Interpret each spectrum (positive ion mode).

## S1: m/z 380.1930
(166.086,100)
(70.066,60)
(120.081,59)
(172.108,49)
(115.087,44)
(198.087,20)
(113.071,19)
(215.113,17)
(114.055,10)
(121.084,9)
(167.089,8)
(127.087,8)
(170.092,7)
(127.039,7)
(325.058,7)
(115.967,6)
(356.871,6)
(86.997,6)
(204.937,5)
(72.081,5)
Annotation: C17H26N5O5+; most likely C17H25N5O5 as [M+H]+. No structure assigned. Likely class: Carboxylic acids and derivatives. Observed at 1.3 min.
Chance of each structure for C17H25N5O5 [M+H]+: NCC(=O)NC(CCCNC(N)=O)C(=O)NC(Cc1ccccc1)C(=O)O (in silico), p=8%; NC(=O)NCCCC(N)C(=O)NCC(=O)NC(Cc1ccccc1)C(=O)O (in silico), p=4%; other, p=88%
Assigned peaks: 70.066 C4H8N+; 72.081 C4H10N+; 113.071 C5H9N2O+; 114.055 C5H8NO2+; 115.087 C5H11N2O+; 120.081 C8H10N+; 127.039 C6H7O3+; 127.087 C6H11N2O+; 166.086 C9H12NO2+; 170.092 C7H12N3O2+; 172.108 C7H14N3O2+; 198.087 C8H12N3O3+ (loss of C9H14N2O2); 215.113 C8H15N4O3+ (loss of C9H11NO2)

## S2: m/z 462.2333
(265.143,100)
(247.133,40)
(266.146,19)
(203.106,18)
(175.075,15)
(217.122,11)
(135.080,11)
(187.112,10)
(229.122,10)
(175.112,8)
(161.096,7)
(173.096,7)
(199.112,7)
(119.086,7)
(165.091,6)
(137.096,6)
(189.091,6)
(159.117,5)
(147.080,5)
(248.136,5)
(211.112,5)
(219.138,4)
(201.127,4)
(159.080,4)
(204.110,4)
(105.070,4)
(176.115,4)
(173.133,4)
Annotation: C21H36NO10+; most likely C21H32O10 as [M+NH4]+. No structure assigned. Observed at 1.9 min.
Chance of each structure for C21H32O10 [M+NH4]+: dihydrophaseic acid 4-O-glucoside, CC(C=CC1(O)C2(C)COC1(C)CC(OC1OC(CO)C(O)C(O)C1O)C2)=CC(=O)O, p=27%; CC1C2(OC3OC(CO)C(O)C(O)C3O)CC34CC(=O)OC3(CC(O)C4C)C1(C)CO2, p=5%; other, p=68%
Assigned peaks: 105.070 C8H9+; 119.086 C9H11+; 135.080 C9H11O+; 137.096 C9H13O+; 147.080 C10H11O+; 159.080 C11H11O+; 159.117 C12H15+; 161.096 C11H13O+; 165.091 C10H13O2+; 173.096 C12H13O+; 173.133 C13H17+; 175.075 C11H11O2+; 175.112 C12H15O+; 187.112 C13H15O+; 189.091 C12H13O2+; 199.112 C14H15O+; 201.127 C14H17O+; 203.106 C13H15O2+; 211.112 C15H15O+; 217.122 C14H17O2+; 219.138 C14H19O2+; 229.122 C15H17O2+; 247.133 C15H19O3+; 265.143 C15H21O4+ (loss of C6H15NO6)

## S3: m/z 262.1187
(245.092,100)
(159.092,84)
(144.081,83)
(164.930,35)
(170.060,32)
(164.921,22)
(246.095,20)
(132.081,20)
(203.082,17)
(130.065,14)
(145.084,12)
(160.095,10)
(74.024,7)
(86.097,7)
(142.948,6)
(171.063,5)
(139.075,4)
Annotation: [M+H]+ of C13H15N3O3. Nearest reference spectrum Trp-gly, NC(Cc1c[nH]c2ccccc12)C(=O)NCC(=O)O; the fit is partial, so an isomer is as likely. Observed at 1.2 min.
Assigned peaks: 74.024 C2H4NO2+ (loss of C11H12N2O); 130.065 C9H8N+ (loss of C4H8N2O3); 132.081 C9H10N+ (loss of C4H6N2O3); 144.081 C10H10N+ (loss of C3H6N2O3); 159.092 C10H11N2+ (loss of C3H5NO3); 170.060 C11H8NO+ (loss of C2H8N2O2); 203.082 C11H11N2O2+ (loss of C2H5NO); 245.092 C13H13N2O3+ (loss of NH3)

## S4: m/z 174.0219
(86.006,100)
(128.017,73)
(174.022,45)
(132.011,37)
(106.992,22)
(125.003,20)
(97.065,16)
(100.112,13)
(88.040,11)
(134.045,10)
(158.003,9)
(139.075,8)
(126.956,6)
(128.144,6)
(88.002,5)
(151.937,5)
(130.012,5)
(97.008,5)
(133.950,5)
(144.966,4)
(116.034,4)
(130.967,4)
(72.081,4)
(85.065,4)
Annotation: Ion formula C6H8NO3S+; adduct and structure open. Observed at 1.3 min.
Chance of each structure for C6H7NO3S [M+H]+: CC(=O)C1=NC(C(=O)O)CS1 (in silico), p=15%; 7-oxo-4-thia-1-azabicyclo[3.2.0]heptane-2-carboxylic acid, O=C(O)C1CSC2CC(=O)N21, p=7%; other, p=78%
Assigned peaks: 86.006 C3H4NS+ (loss of C3H4O3); 88.002 C2H2NO3+ (loss of C4H6S); 88.040 C3H6NO2+ (loss of C3H2OS); 116.034 C4H6NO3+ (loss of C2H2S); 128.017 C5H6NOS+ (loss of CH2O2); 132.011 C4H6NO2S+ (loss of C2H2O); 174.022 C6H8NO3S+ (precursor)

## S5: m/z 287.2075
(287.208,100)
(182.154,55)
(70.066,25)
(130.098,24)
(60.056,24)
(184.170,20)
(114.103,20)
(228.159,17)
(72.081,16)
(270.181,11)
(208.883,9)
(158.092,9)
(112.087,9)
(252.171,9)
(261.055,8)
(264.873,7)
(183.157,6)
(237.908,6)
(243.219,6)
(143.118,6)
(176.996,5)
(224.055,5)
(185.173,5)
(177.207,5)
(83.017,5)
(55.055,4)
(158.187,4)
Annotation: C13H27N4O3+; most likely C13H26N4O3 as [M+H]+. No structure assigned. Observed at 1.1 min.
Assigned peaks: 55.055 C4H7+; 70.066 C4H8N+; 72.081 C4H10N+; 112.087 C5H10N3+ (loss of C8H17NO3); 114.103 C5H12N3+ (loss of C8H15NO3); 130.098 C5H12N3O+ (loss of C8H15NO2); 143.118 C7H15N2O+ (loss of C6H12N2O2); 158.092 C6H12N3O2+ (loss of C7H15NO); 182.154 C11H20NO+ (loss of C2H7N3O2); 184.170 C11H22NO+ (loss of C2H5N3O2); 228.159 C12H22NO3+ (loss of CH5N3); 243.219 C12H27N4O+ (loss of CO2); 252.171 C13H22N3O2+ (loss of H2O + NH3); 270.181 C13H24N3O3+ (loss of NH3); 287.208 C13H27N4O3+ (precursor)

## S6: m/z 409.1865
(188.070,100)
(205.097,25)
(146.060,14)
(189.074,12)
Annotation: Ion formula C22H25N4O4+; adduct and structure open. Observed at 1.1 min.
Chance of each structure for C11H12N2O2 [2M+H]+: Tryptophan, NC(Cc1c[nH]c2ccccc12)C(=O)O, p=30%; other, p=70%
Assigned peaks: 146.060 C9H8NO+; 188.070 C11H10NO2+; 205.097 C11H13N2O2+

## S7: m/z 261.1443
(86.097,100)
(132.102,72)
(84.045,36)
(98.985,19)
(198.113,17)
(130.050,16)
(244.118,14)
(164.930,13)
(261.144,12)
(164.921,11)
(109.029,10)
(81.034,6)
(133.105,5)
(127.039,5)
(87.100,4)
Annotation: Level 3: C11H20N2O5 | [M+H]+ | gamma-Glutamylleucine or isomer | CC(C)CC(N=C(O)CCC(N)C(=O)O)C(=O)O. Observed at 1.2 min.
Assigned peaks: 84.045 C4H6NO+ (loss of C7H15NO4); 86.097 C5H12N+ (loss of C6H9NO5); 130.050 C5H8NO3+ (loss of C6H13NO2); 132.102 C6H14NO2+ (loss of C5H7NO3); 198.113 C10H16NO3+ (loss of CH5NO2); 244.118 C11H18NO5+ (loss of NH3); 261.144 C11H21N2O5+ (precursor)

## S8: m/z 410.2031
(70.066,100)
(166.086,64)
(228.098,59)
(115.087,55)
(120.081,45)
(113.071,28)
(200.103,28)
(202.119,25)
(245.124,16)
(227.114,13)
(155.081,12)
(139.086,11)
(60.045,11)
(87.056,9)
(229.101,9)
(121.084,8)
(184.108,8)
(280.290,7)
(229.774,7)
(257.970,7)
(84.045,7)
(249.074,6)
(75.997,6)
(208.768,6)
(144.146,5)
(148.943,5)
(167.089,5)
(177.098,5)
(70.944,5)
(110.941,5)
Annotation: C18H28N5O6+; most likely C18H27N5O6 as [M+H]+. No structure assigned. Likely class: Polypeptides. Observed at 1.4 min.
Chance of each structure for C18H27N5O6 [M+H]+: NC(=O)NCCCC(NC(=O)C(N)CO)C(=O)NC(Cc1ccccc1)C(=O)O (in silico), p=17%; other, p=83%
Assigned peaks: 60.045 C2H6NO+; 70.066 C4H8N+; 84.045 C4H6NO+; 87.056 C3H7N2O+; 113.071 C5H9N2O+; 115.087 C5H11N2O+; 120.081 C8H10N+; 139.086 C7H11N2O+; 155.081 C7H11N2O2+; 166.086 C9H12NO2+; 177.098 C5H13N4O3+; 184.108 C8H14N3O2+; 200.103 C8H14N3O3+; 202.119 C8H16N3O3+; 227.114 C9H15N4O3+ (loss of C9H13NO3); 228.098 C9H14N3O4+ (loss of C9H14N2O2)

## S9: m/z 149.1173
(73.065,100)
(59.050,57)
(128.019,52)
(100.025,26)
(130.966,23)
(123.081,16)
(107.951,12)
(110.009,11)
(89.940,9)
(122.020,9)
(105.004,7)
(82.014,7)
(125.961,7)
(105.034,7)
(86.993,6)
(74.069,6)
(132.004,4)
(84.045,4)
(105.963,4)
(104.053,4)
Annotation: C7H17O3+; most likely C7H16O3 as [M+H]+. No structure assigned. Likely class: Organooxygen compounds. Observed at 1.8 min.
Assigned peaks: 59.050 C3H7O+ (loss of C4H10O2); 73.065 C4H9O+ (loss of C3H8O2)

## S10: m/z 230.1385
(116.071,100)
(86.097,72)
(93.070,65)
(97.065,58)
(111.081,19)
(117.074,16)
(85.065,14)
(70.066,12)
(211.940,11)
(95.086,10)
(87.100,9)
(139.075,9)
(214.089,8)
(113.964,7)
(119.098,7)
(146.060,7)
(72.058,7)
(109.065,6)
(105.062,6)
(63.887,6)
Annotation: Ion formula C11H20NO4+; adduct and structure open. Likely class: Carboxylic acids and derivatives. Observed at 1.0 min.
Assigned peaks: 70.066 C4H8N+ (loss of C7H12O4); 85.065 C5H9O+ (loss of C6H11NO3); 86.097 C5H12N+ (loss of C6H8O4); 93.070 C7H9+ (loss of C4H11NO4); 95.086 C7H11+ (loss of C4H9NO4); 97.065 C6H9O+ (loss of C5H11NO3); 109.065 C7H9O+ (loss of C4H11NO3); 111.081 C7H11O+ (loss of C4H9NO3); 116.071 C5H10NO2+ (loss of C6H10O2); 139.075 C8H11O2+ (loss of C3H9NO2); 146.060 C9H8NO+ (loss of C2H12O3)

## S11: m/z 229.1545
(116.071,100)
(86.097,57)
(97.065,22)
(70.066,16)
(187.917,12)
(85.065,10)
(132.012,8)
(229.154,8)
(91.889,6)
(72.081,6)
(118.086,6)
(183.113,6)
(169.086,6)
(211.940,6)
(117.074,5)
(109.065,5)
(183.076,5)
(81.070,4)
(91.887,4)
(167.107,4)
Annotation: Formula C11H20N2O3, ion [M+H]+. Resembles H-Ile-Pro-OH (C1CC(C(=O)O)N(C(=O)C(N)C(C)CC)C1) but not peak for peak; possibly an isomer. Could also be Leucylproline (CC(C)CC(N)C(=O)N1CCCC1C(=O)O). Observed at 1.0 min.
Assigned peaks: 70.066 C4H8N+ (loss of C7H13NO3); 72.081 C4H10N+ (loss of C7H11NO3); 86.097 C5H12N+ (loss of C6H9NO3); 116.071 C5H10NO2+ (loss of C6H11NO); 183.113 C9H15N2O2+ (loss of C2H6O); 229.154 C11H21N2O3+ (precursor)

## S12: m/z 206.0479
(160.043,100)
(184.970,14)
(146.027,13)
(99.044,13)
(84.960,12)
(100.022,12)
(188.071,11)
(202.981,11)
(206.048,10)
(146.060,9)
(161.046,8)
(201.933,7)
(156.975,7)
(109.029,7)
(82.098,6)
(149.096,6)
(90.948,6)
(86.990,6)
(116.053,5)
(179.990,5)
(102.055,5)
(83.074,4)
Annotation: C7H12NO4S+; most likely C7H11NO4S as [M+H]+. No structure assigned. Likely class: Carboxylic acids and derivatives. Observed at 1.3 min.
Assigned peaks: 86.990 C3H3OS+ (loss of C4H9NO3); 99.044 C5H7O2+ (loss of C2H5NO2S); 100.022 C4H6NS+ (loss of C3H6O4); 102.055 C4H8NO2+ (loss of C3H4O2S); 109.029 C6H5O2+ (loss of CH7NO2S); 116.053 C5H10NS+ (loss of C2H2O4); 146.027 C5H8NO2S+ (loss of C2H4O2); 160.043 C6H10NO2S+ (loss of CH2O2); 206.048 C7H12NO4S+ (precursor)

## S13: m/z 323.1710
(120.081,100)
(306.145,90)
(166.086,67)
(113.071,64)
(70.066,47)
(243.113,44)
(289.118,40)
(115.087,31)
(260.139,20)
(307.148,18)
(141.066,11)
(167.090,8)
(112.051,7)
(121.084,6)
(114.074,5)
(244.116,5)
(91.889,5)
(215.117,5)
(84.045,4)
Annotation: C15H23N4O4+; most likely C15H22N4O4 as [M+H]+. No structure assigned. Likely class: Carboxylic acids and derivatives. Observed at 1.1 min.
Chance of each structure for C15H22N4O4 [M+H]+: NC(=O)NCCCC(N)C(=O)NC(Cc1ccccc1)C(=O)O (in silico), p=21%; other, p=79%
Assigned peaks: 70.066 C4H8N+; 84.045 C4H6NO+; 112.051 C4H6N3O+; 113.071 C5H9N2O+; 115.087 C5H11N2O+; 120.081 C8H10N+; 141.066 C6H9N2O2+ (loss of C9H14N2O2); 166.086 C9H12NO2+ (loss of C6H11N3O2); 215.117 C13H15N2O+ (loss of C2H8N2O3); 243.113 C14H15N2O2+ (loss of CH8N2O2); 260.139 C14H18N3O2+ (loss of CH5NO2); 306.145 C15H20N3O4+ (loss of NH3)

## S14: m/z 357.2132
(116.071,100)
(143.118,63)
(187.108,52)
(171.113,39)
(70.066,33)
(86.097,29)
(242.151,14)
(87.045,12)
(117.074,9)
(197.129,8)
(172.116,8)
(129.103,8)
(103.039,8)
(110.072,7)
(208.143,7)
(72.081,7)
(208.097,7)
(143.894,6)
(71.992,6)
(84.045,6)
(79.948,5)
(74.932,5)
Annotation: C16H29N4O5+; most likely C16H28N4O5 as [M+H]+. No structure assigned. Observed at 2.1 min.
Assigned peaks: 70.066 C4H8N+; 72.081 C4H10N+; 84.045 C4H6NO+; 86.097 C5H12N+; 87.045 C4H7O2+; 103.039 C4H7O3+; 110.072 C5H8N3+; 116.071 C5H10NO2+; 129.103 C6H13N2O+; 143.118 C7H15N2O+; 171.113 C8H15N2O2+ (loss of C8H14N2O3); 187.108 C8H15N2O3+ (loss of C8H14N2O2); 197.129 C10H17N2O2+ (loss of C6H12N2O3); 208.097 C11H14NO3+ (loss of C5H15N3O2); 242.151 C11H20N3O3+ (loss of C5H9NO2)

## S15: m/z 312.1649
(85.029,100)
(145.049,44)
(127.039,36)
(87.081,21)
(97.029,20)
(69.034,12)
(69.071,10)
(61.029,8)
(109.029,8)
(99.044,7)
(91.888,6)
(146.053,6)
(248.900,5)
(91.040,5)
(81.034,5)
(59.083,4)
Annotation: C12H26NO8+; most likely C12H22O8 as [M+NH4]+. No structure assigned. Observed at 1.7 min.
Assigned peaks: 61.029 C2H5O2+; 69.034 C4H5O+; 69.071 C5H9+; 81.034 C5H5O+; 85.029 C4H5O2+; 87.081 C5H11O+; 91.040 C3H7O3+; 97.029 C5H5O2+; 99.044 C5H7O2+; 109.029 C6H5O2+; 127.039 C6H7O3+ (loss of C6H19NO5); 145.049 C6H9O4+ (loss of C6H17NO4)

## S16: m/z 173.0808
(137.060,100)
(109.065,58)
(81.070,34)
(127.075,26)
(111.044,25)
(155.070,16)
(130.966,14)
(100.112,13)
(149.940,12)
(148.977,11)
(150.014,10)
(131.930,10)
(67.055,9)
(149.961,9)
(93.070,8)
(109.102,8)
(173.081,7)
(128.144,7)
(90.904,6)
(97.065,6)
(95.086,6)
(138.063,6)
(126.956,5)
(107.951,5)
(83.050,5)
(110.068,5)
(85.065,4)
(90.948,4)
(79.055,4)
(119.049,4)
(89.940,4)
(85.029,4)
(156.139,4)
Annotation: Ion formula C8H13O4+; adduct and structure open. Observed at 1.4 min.
Assigned peaks: 67.055 C5H7+ (loss of C3H6O4); 79.055 C6H7+ (loss of C2H6O4); 81.070 C6H9+ (loss of C2H4O4); 83.050 C5H7O+ (loss of C3H6O3); 85.029 C4H5O2+ (loss of C4H8O2); 85.065 C5H9O+ (loss of C3H4O3); 93.070 C7H9+ (loss of CH4O4); 95.086 C7H11+ (loss of CH2O4); 97.065 C6H9O+ (loss of C2H4O3); 109.065 C7H9O+ (loss of CH2O2 + H2O); 111.044 C6H7O2+ (loss of C2H6O2); 119.049 C8H7O+ (loss of 3 H2O); 127.075 C7H11O2+ (loss of CH2O2); 137.060 C8H9O2+ (loss of 2 H2O); 155.070 C8H11O3+ (loss of H2O); 173.081 C8H13O4+ (precursor)

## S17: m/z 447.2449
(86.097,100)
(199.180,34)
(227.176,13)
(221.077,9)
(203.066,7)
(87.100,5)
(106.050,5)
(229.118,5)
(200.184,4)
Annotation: C19H35N4O8+; most likely C19H34N4O8 as [M+H]+. No structure assigned. Observed at 1.4 min.
Assigned peaks: 86.097 C5H12N+; 106.050 C3H8NO3+; 199.180 C11H23N2O+; 203.066 C7H11N2O5+; 221.077 C7H13N2O6+; 227.176 C12H23N2O2+; 229.118 C10H17N2O4+

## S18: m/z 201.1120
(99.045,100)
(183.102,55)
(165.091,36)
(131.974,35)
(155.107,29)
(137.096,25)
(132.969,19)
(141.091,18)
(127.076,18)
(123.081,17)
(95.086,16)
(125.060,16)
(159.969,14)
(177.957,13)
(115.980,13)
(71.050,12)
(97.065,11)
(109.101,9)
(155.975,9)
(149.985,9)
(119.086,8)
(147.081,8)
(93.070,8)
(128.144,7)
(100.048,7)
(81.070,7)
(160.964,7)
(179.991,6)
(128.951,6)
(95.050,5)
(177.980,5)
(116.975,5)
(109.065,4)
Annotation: Ion formula C10H17O4+; adduct and structure open. Observed at 1.7 min.
Assigned peaks: 71.050 C4H7O+ (loss of C6H10O3); 81.070 C6H9+ (loss of C4H8O4); 93.070 C7H9+ (loss of C3H8O4); 95.050 C6H7O+ (loss of C4H10O3); 95.086 C7H11+ (loss of C3H6O4); 97.065 C6H9O+ (loss of C4H8O3); 99.045 C5H7O2+ (loss of C5H10O2); 109.065 C7H9O+ (loss of C3H8O3); 109.101 C8H13+ (loss of C2H4O4); 119.086 C9H11+ (loss of CH6O4); 123.081 C8H11O+ (loss of C2H6O3); 125.060 C7H9O2+ (loss of C3H8O2); 127.076 C7H11O2+ (loss of C3H6O2); 137.096 C9H13O+ (loss of CH2O2 + H2O); 141.091 C8H13O2+ (loss of C2H4O2); 147.081 C10H11O+ (loss of 3 H2O); 155.107 C9H15O2+ (loss of CH2O2); 165.091 C10H13O2+ (loss of 2 H2O); 183.102 C10H15O3+ (loss of H2O)

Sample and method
Species: Homo sapiens
Instrument: Q Exactive
Study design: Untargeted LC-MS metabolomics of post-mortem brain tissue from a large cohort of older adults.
This injection: material: brain tissue
Project: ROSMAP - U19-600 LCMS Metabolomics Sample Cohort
Keywords: brain
Accession: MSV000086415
